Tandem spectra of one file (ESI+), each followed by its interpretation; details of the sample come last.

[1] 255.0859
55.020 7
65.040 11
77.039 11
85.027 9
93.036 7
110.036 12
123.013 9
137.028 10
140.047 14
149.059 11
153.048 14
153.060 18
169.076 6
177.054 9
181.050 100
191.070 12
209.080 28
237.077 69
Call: C12H15O6+; most likely C12H14O6 as [M+H]+. No structure assigned. Class: Organooxygen compounds. RT = 581 s.
Candidates for C12H14O6 [M+H]+, with the chance of each: COc1cc(C(=O)CCC(=O)O)cc(OC)c1O (in silico): 11% | COc1cc(C(=O)CCC(=O)O)c(O)c(O)c1C: 7% | something else: 82%
Peaks: 77.039: C6H5+ | 85.027: C4H5O2+ | 149.059: C9H9O2+ | 177.054: C10H9O3+ loss of C2H6O3 | 181.050: C9H9O4+ loss of C3H6O2 | 191.070: C11H11O3+ loss of CH2O2 + H2O | 209.080: C11H13O4+ loss of CH2O2 | 237.077: C12H13O5+ loss of H2O

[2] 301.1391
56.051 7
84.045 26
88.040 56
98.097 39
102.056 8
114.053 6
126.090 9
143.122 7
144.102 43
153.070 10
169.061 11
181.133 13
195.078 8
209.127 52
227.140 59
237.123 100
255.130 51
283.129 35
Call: Tentative composition C13H21N2O6+. RT = 581 s.
Peaks: 56.051: C3H6N+ | 84.045: C4H6NO+ | 88.040: C3H6NO2+ | 98.097: C6H12N+ | 102.056: C4H8NO2+ | 144.102: C7H14NO2+ | 153.070: C12H9+ | 169.061: C7H9N2O3+ | 181.133: C10H17N2O+ | 195.078: C9H11N2O3+ | 227.140: C11H19N2O3+ loss of C2H2O3 | 237.123: C12H17N2O3+ loss of CH2O2 + H2O | 283.129: C13H19N2O5+ loss of H2O

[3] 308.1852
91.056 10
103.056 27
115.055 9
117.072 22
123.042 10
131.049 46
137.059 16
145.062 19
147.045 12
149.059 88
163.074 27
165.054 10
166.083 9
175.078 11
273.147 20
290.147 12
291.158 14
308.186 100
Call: The ion is C17H26NO4+. RT = 583 s.
Peaks: 115.055: C9H7+ | 131.049: C9H7O+ | 137.059: C8H9O2+ | 147.045: C9H7O2+ | 149.059: C9H9O2+ | 163.074: C10H11O2+ | 165.054: C9H9O3+ | 273.147: C17H21O3+ loss of H2O + NH3 | 291.158: C17H23O4+ loss of NH3 | 308.186: precursor

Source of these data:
Source given for the study: vinegar
Acquired on: Agilent 5977B,  TripleTOF5600
Sample metadata: material: commercial vinegar
Data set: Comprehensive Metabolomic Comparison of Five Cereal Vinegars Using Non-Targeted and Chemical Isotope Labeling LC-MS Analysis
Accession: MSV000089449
